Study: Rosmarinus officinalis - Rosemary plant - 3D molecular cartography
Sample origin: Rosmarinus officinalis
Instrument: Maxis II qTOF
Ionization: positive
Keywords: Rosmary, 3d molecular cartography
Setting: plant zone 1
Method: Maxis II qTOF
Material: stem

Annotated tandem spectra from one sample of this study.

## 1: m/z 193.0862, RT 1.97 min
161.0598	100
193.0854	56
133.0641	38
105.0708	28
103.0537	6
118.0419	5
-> Ion formula C11H13O3+; adduct and structure open. Class: Phenols.
Assigned peaks: 103.0537: C8H7+ loss of C3H6O3; 133.0641: C9H9O+ loss of C2H4O2; 161.0598: C10H9O2+ loss of CH4O; 193.0854: precursor

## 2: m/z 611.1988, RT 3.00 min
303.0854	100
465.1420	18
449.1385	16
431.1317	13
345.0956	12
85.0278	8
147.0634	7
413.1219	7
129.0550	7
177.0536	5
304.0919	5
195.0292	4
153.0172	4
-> [M+H]+, C28H34O15, COc1ccc(C2CC(=O)c3c(O)cc(OC4OC(COC5OC(C)C(O)C(O)C5O)C(O)C(O)C4O)cc3O2)cc1O, Hesperidin [level 2] The spectrum does not separate it from Neohesperidin (COc1ccc(C2CC(=O)c3c(O)cc(OC4OC(CO)C(O)C(O)C4OC4OC(C)C(O)C(O)C4O)cc3O2)cc1O). (Phenylpropanoids and polyketides > Flavonoids).
Assigned peaks: 85.0278: C4H5O2+; 129.0550: C6H9O3+; 153.0172: C7H5O4+; 177.0536: C10H9O3+; 195.0292: C9H7O5+; 303.0854: C16H15O6+; 345.0956: C18H17O7+; 413.1219: C22H21O8+; 431.1317: C22H23O9+

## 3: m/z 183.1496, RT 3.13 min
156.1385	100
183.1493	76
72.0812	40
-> C10H19N2O+; most likely C10H18N2O as [M+H]+. No structure assigned.
Assigned peaks: 72.0812: C4H10N+; 156.1385: C9H18NO+ loss of HCN; 183.1493: precursor

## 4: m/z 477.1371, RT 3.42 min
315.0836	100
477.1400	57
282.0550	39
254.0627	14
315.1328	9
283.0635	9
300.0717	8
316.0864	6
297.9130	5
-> [M+H]+ of C23H24O11: linaroside, COc1ccc(-c2cc(=O)c3c(O)c(OC)c(OC4OC(CO)C(O)C(O)C4O)cc3o2)cc1, or an isomer much like it. Class: Flavonoids.
Assigned peaks: 283.0635: C9H15O10+; 315.0836: C17H15O6+; 477.1400: precursor

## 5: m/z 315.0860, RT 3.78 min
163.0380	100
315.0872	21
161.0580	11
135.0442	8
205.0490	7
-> Ion formula C17H15O6+; adduct and structure open. Possibly formed in the source.
Assigned peaks: 135.0442: C8H7O2+; 161.0580: C10H9O2+; 163.0380: C9H7O3+; 205.0490: C11H9O4+; 315.0872: precursor

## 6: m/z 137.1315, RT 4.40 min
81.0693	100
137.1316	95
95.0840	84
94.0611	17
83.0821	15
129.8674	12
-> Ion formula C10H17+; adduct and structure open.
Assigned peaks: 81.0693: C6H9+ loss of C4H8; 95.0840: C7H11+ loss of C3H6; 137.1316: precursor

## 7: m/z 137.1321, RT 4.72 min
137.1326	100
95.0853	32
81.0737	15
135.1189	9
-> Ion formula C10H17+; adduct and structure open.
Assigned peaks: 95.0853: C7H11+ loss of C3H6; 137.1326: precursor

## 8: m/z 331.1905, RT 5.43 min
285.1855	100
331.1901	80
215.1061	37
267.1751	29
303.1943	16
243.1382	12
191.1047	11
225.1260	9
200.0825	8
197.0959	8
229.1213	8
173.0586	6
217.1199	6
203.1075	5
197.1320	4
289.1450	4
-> carnosol, C20H26O4, [M+H]+, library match (level 2). SMILES CC(C)c1cc2c(c(O)c1O)C13CCCC(C)(C)C1CC2OC3=O. (Lipids and lipid-like molecules > Prenol lipids).
Assigned peaks: 173.0586: C11H9O2+; 191.1047: C12H15O2+; 197.0959: C14H13O+; 197.1320: C15H17+; 203.1075: C13H15O2+; 215.1061: C14H15O2+; 217.1199: C14H17O2+; 225.1260: C16H17O+; 229.1213: C15H17O2+; 243.1382: C16H19O2+ loss of C4H8O2; 267.1751: C19H23O+ loss of CH2O2 + H2O; 285.1855: C19H25O2+ loss of CH2O2; 303.1943: C19H27O3+ loss of CO; 331.1901: precursor

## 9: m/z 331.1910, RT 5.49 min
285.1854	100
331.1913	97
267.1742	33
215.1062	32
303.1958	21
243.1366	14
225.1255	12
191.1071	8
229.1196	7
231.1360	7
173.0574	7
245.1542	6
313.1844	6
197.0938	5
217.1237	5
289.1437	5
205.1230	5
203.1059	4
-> carnosol, C20H26O4, [M+H]+, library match (level 2). SMILES CC(C)c1cc2c(c(O)c1O)C13CCCC(C)(C)C1CC2OC3=O. (Lipids and lipid-like molecules / Prenol lipids).
Assigned peaks: 191.1071: C12H15O2+; 203.1059: C13H15O2+; 205.1230: C13H17O2+; 215.1062: C14H15O2+; 225.1255: C16H17O+; 243.1366: C16H19O2+ loss of C4H8O2; 245.1542: C16H21O2+ loss of C4H6O2; 267.1742: C19H23O+ loss of CH2O2 + H2O; 285.1854: C19H25O2+ loss of CH2O2; 289.1437: C17H21O4+ loss of C3H6; 303.1958: C19H27O3+ loss of CO; 331.1913: precursor

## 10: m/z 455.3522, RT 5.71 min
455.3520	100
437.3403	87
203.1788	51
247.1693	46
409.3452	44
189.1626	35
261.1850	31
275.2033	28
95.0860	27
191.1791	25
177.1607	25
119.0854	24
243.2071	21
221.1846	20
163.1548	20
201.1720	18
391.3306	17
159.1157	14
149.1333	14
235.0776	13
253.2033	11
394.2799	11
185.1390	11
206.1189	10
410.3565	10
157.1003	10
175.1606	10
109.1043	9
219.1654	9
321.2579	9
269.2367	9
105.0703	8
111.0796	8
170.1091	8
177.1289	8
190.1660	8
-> Ion formula C30H47O3+; adduct and structure open.
Assigned peaks: 95.0860: C7H11+; 105.0703: C8H9+; 111.0796: C7H11O+; 119.0854: C9H11+; 157.1003: C12H13+; 159.1157: C12H15+; 189.1626: C14H21+; 191.1791: C14H23+; 203.1788: C15H23+; 247.1693: C16H23O2+; 261.1850: C17H25O2+; 321.2579: C24H33+; 409.3452: C29H45O+ loss of CH2O2; 437.3403: C30H45O2+ loss of H2O; 455.3520: precursor

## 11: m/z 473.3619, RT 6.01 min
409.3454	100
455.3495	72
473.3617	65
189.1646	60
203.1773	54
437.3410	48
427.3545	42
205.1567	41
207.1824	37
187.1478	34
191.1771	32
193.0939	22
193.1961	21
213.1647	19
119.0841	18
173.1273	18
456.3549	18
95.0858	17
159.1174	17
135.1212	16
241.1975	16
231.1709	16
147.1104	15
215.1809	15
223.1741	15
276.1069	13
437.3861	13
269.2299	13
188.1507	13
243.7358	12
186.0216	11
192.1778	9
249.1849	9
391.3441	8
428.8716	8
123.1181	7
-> Ion formula C30H49O4+; adduct and structure open. Class: Prenol lipids.
Assigned peaks: 95.0858: C7H11+; 119.0841: C9H11+; 159.1174: C12H15+; 187.1478: C14H19+; 189.1646: C14H21+; 203.1773: C15H23+; 205.1567: C14H21O+; 213.1647: C16H21+; 249.1849: C16H25O2+; 409.3454: C29H45O+ loss of CH2O2 + H2O; 427.3545: C29H47O2+ loss of CH2O2; 437.3410: C30H45O2+ loss of 2 H2O; 455.3495: C30H47O3+ loss of H2O; 473.3617: precursor

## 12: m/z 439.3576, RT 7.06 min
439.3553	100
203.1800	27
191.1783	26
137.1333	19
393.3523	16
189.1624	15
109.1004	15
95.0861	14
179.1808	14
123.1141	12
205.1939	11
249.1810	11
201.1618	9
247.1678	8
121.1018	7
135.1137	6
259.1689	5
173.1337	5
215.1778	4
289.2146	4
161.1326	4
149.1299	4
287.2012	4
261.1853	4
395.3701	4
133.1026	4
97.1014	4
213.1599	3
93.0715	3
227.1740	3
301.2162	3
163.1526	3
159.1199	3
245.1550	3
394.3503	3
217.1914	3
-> Ion formula C30H47O2+; adduct and structure open. Class: Prenol lipids.
Assigned peaks: 95.0861: C7H11+; 97.1014: C7H13+; 109.1004: C8H13+; 121.1018: C9H13+; 161.1326: C12H17+; 189.1624: C14H21+; 191.1783: C14H23+; 201.1618: C15H21+; 203.1800: C15H23+; 205.1939: C15H25+; 215.1778: C16H23+; 247.1678: C16H23O2+; 259.1689: C17H23O2+; 261.1853: C17H25O2+; 287.2012: C19H27O2+; 289.2146: C19H29O2+; 301.2162: C20H29O2+; 393.3523: C29H45+ loss of CH2O2; 439.3553: precursor

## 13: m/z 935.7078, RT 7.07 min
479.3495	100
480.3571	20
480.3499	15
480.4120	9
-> Ion formula C60H96NaO6+; adduct and structure open.

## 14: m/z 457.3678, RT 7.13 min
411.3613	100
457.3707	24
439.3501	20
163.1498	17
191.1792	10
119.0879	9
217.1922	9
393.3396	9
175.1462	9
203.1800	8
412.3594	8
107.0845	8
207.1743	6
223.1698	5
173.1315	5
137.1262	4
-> C30H49O3+; most likely C30H48O3 as [M+H]+. No structure assigned. Class: Prenol lipids.
Chance of each structure for C30H48O3 [M+H]+: Oleanolic acid, CC1(C)CCC2(C(=O)O)CCC3(C)C(=CCC4C5(C)CCC(O)C(C)(C)C5CCC43C)C2C1, p=0.26; Ursolic acid, CC1CCC2(C(=O)O)CCC3(C)C(=CCC4C5(C)CCC(O)C(C)(C)C5CCC43C)C2C1C, p=0.12; Betulinic Acid, C=C(C)C1CCC2(C(=O)O)CCC3(C)C(CCC4C5(C)CCC(O)C(C)(C)C5CCC43C)C12, p=0.10; 28-oxoallobetulin, CC1(C)CCC23CCC4(C)C(CCC5C6(C)CCC(O)C(C)(C)C6CCC54C)C2C1OC3=O, p=0.07; CC1C(=O)CCC2C1(C)CCC1C2(C)CCC2(C)C3CC(C)(C)CCC3(C(=O)O)CCC12C, p=0.05; none of these, p=0.40
Assigned peaks: 107.0845: C8H11+; 173.1315: C13H17+; 175.1462: C13H19+; 191.1792: C14H23+; 203.1800: C15H23+; 207.1743: C14H23O+; 223.1698: C14H23O2+; 411.3613: C29H47O+ loss of CH2O2; 457.3707: precursor

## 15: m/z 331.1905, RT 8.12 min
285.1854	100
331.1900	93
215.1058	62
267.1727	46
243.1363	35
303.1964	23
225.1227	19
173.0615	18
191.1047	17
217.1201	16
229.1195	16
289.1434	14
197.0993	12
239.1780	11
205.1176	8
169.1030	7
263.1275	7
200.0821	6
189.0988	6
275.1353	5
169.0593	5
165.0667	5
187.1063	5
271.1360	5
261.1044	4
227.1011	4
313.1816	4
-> Formula C20H26O4, ion [M+H]+. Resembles carnosol (CC(C)c1cc2c(c(O)c1O)C13CCCC(C)(C)C1CC2OC3=O) but not peak for peak; possibly an isomer. Compound class: Prenol lipids.
Assigned peaks: 191.1047: C12H15O2+; 215.1058: C14H15O2+; 217.1201: C14H17O2+; 239.1780: C18H23+ loss of C2H4O4; 243.1363: C16H19O2+ loss of C4H8O2; 263.1275: C15H19O4+ loss of C5H8; 267.1727: C19H23O+ loss of CH2O2 + H2O; 285.1854: C19H25O2+ loss of CH2O2; 289.1434: C17H21O4+ loss of C3H6; 303.1964: C19H27O3+ loss of CO; 331.1900: precursor
